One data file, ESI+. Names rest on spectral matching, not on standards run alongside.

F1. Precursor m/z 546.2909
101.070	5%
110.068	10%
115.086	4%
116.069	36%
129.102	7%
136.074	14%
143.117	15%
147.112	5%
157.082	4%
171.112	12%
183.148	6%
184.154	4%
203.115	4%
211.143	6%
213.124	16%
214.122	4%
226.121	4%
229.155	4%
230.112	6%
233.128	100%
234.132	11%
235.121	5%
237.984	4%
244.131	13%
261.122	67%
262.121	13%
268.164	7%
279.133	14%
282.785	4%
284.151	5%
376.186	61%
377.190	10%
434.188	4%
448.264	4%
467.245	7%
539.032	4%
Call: Main product ions: 143.117 C7H15N2O+, 116.069 C5H10NO2+. Ion C27H40N5O7+, likely [M+H]+ of C27H39N5O7; structure open. Likely class: Polypeptides. Elutes at 4.3 min.
Candidates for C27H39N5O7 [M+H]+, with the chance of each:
  CC(N)C(=O)NC(C(=O)N1CCCC1C(=O)NC(Cc1ccc(O)cc1)C(=O)N1CCCC1C(=O)O)C(C)C 0.09
  CCC(C)C(NC(=O)CN)C(=O)N1CCCC1C(=O)NC(Cc1ccc(O)cc1)C(=O)N1CCCC1C(=O)O (in silico) 0.03
  not listed 0.88

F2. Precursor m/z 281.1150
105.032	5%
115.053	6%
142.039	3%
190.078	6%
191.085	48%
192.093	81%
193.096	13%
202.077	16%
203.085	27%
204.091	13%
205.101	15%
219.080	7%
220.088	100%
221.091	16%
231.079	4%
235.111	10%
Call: Fragment formulas: 205.101 C16H13+, 203.085 C16H11+, 191.085 C15H11+. C18H16O3, seen as [M+H]+. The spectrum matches xenofuranone, COC1=C(c2ccccc2)C(Cc2ccccc2)OC1=O (MSI level 2). Compound class: Organoheterocyclic compounds / Dihydrofurans. Elutes at 1.7 min.

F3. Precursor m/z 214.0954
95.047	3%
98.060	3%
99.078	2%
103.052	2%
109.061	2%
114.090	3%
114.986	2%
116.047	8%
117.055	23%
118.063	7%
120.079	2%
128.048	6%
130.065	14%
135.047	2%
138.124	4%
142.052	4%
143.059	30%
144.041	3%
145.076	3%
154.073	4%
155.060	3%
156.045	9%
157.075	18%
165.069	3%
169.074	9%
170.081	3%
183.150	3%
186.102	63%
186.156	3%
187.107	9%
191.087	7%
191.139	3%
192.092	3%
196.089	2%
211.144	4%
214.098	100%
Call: Fragment formulas: 186.102 C11H12N3+, 143.059 C9H7N2+. Ion C12H12N3O+, likely [M+H]+ of C12H11N3O; structure open. Likely class: Indoles and derivatives. Elutes at 1.7 min.
Candidates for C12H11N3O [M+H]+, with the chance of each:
  5-(1H-indol-3-yl)-2,3-dihydro-1H-pyrazin-6-one, O=C1NCCN=C1c1c[nH]c2ccccc12 0.12
  Cn1cc(O)nc1-c1c[nH]c2ccccc12 (in silico) 0.05
  not listed 0.83

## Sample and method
Organism: Xenorhabdus
Instrument: impact
Preparation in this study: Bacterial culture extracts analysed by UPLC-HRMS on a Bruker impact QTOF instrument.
Data set: Xenorhabdus Photorhabdus GoetheUni
